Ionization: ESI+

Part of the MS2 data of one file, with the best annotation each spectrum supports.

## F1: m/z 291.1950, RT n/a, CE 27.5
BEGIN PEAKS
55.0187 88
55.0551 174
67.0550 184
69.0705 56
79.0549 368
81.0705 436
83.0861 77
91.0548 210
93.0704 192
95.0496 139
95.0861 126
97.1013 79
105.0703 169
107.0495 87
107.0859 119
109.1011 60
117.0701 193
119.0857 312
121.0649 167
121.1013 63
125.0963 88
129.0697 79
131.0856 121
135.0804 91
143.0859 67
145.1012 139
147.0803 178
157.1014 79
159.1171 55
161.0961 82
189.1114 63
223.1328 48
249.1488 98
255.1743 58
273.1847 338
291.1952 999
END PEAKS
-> Ion formula C18H27O3+; adduct and structure open.
Assigned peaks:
291.1952 C18H27O3+ (precursor)
273.1847 C18H25O2+
255.1743 C18H23O+
249.1488 C15H21O3+
223.1328 C13H19O3+
161.0961 C11H13O+
159.1171 C12H15+
157.1014 C12H13+
147.0803 C10H11O+
145.1012 C11H13+
143.0859 C11H11+
135.0804 C9H11O+
131.0856 C10H11+
129.0697 C10H9+
125.0963 C8H13O+
121.1013 C9H13+
121.0649 C8H9O+
119.0857 C9H11+
117.0701 C9H9+
109.1011 C8H13+
107.0859 C8H11+
107.0495 C7H7O+
105.0703 C8H9+
97.1013 C7H13+
95.0861 C7H11+
95.0496 C6H7O+
93.0704 C7H9+
91.0548 C7H7+
83.0861 C6H11+
81.0705 C6H9+
79.0549 C6H7+
69.0705 C5H9+
67.0550 C5H7+
55.0551 C4H7+
55.0187 C3H3O+

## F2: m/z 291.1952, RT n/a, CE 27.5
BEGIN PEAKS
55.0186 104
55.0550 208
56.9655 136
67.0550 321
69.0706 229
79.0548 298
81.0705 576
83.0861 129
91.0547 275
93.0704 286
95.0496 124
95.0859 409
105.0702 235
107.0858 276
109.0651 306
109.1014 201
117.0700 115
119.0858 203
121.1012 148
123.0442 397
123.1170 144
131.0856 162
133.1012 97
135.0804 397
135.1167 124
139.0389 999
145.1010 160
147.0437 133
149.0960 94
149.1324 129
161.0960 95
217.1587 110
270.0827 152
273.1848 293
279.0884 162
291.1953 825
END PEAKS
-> Ion formula C18H27O3+; adduct and structure open.
Assigned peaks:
291.1953 C18H27O3+ (precursor)
273.1848 C18H25O2+
217.1587 C15H21O+
161.0960 C11H13O+
149.1324 C11H17+
149.0960 C10H13O+
147.0437 C9H7O2+
145.1010 C11H13+
139.0389 C7H7O3+
135.1167 C10H15+
135.0804 C9H11O+
133.1012 C10H13+
131.0856 C10H11+
123.1170 C9H15+
123.0442 C7H7O2+
121.1012 C9H13+
119.0858 C9H11+
117.0700 C9H9+
109.1014 C8H13+
109.0651 C7H9O+
107.0858 C8H11+
105.0702 C8H9+
95.0859 C7H11+
95.0496 C6H7O+
93.0704 C7H9+
91.0547 C7H7+
83.0861 C6H11+
81.0705 C6H9+
79.0548 C6H7+
69.0706 C5H9+
67.0550 C5H7+
55.0550 C4H7+
55.0186 C3H3O+

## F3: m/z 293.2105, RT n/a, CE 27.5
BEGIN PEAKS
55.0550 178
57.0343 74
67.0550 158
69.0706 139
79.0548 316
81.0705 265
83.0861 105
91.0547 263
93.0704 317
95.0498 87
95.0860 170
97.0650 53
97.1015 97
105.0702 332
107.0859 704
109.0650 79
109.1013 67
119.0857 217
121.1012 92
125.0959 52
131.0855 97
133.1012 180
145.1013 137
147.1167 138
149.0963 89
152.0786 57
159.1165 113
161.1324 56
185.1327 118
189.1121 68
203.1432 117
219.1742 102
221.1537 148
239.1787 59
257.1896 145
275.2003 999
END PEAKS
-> Likely formula C18H28O3 ([M+H]+, ion C18H29O3+).
Assigned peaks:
275.2003 C18H27O2+
257.1896 C18H25O+
239.1787 C18H23+
221.1537 C14H21O2+
219.1742 C15H23O+
203.1432 C14H19O+
161.1324 C12H17+
159.1165 C12H15+
149.0963 C10H13O+
147.1167 C11H15+
145.1013 C11H13+
133.1012 C10H13+
131.0855 C10H11+
125.0959 C8H13O+
121.1012 C9H13+
119.0857 C9H11+
109.1013 C8H13+
109.0650 C7H9O+
107.0859 C8H11+
105.0702 C8H9+
97.1015 C7H13+
97.0650 C6H9O+
95.0860 C7H11+
95.0498 C6H7O+
93.0704 C7H9+
91.0547 C7H7+
83.0861 C6H11+
81.0705 C6H9+
79.0548 C6H7+
69.0706 C5H9+
67.0550 C5H7+
57.0343 C3H5O+
55.0550 C4H7+

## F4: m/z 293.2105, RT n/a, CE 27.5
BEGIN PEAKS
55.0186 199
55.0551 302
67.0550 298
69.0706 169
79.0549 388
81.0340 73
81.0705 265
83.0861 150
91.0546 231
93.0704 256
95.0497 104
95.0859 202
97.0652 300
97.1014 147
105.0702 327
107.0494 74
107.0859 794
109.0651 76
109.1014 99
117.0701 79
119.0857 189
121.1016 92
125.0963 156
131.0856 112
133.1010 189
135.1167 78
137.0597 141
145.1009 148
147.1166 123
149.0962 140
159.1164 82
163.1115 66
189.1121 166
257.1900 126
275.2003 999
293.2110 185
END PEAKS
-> Ion formula C18H29O3+; adduct and structure open. Class: Fatty Acyls.
Assigned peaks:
293.2110 C18H29O3+ (precursor)
275.2003 C18H27O2+
257.1900 C18H25O+
163.1115 C11H15O+
159.1164 C12H15+
149.0962 C10H13O+
147.1166 C11H15+
145.1009 C11H13+
137.0597 C8H9O2+
135.1167 C10H15+
133.1010 C10H13+
131.0856 C10H11+
125.0963 C8H13O+
121.1016 C9H13+
119.0857 C9H11+
117.0701 C9H9+
109.1014 C8H13+
109.0651 C7H9O+
107.0859 C8H11+
107.0494 C7H7O+
105.0702 C8H9+
97.1014 C7H13+
97.0652 C6H9O+
95.0859 C7H11+
95.0497 C6H7O+
93.0704 C7H9+
91.0546 C7H7+
83.0861 C6H11+
81.0705 C6H9+
81.0340 C5H5O+
79.0549 C6H7+
69.0706 C5H9+
67.0550 C5H7+
55.0551 C4H7+
55.0186 C3H3O+

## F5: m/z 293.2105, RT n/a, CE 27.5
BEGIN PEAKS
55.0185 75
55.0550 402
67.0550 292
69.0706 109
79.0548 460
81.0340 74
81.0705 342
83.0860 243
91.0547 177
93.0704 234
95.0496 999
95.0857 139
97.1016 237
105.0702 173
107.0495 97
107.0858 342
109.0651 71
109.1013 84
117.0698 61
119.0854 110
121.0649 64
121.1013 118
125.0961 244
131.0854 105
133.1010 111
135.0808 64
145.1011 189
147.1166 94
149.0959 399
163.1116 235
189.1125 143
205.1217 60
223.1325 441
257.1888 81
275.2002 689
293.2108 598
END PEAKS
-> Ion formula C18H29O3+; adduct and structure open.
Assigned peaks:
293.2108 C18H29O3+ (precursor)
275.2002 C18H27O2+
223.1325 C13H19O3+
205.1217 C13H17O2+
163.1116 C11H15O+
149.0959 C10H13O+
147.1166 C11H15+
145.1011 C11H13+
135.0808 C9H11O+
133.1010 C10H13+
131.0854 C10H11+
125.0961 C8H13O+
121.1013 C9H13+
121.0649 C8H9O+
119.0854 C9H11+
117.0698 C9H9+
109.1013 C8H13+
109.0651 C7H9O+
107.0858 C8H11+
107.0495 C7H7O+
105.0702 C8H9+
97.1016 C7H13+
95.0857 C7H11+
95.0496 C6H7O+
93.0704 C7H9+
91.0547 C7H7+
83.0860 C6H11+
81.0705 C6H9+
81.0340 C5H5O+
79.0548 C6H7+
69.0706 C5H9+
67.0550 C5H7+
55.0550 C4H7+
55.0185 C3H3O+
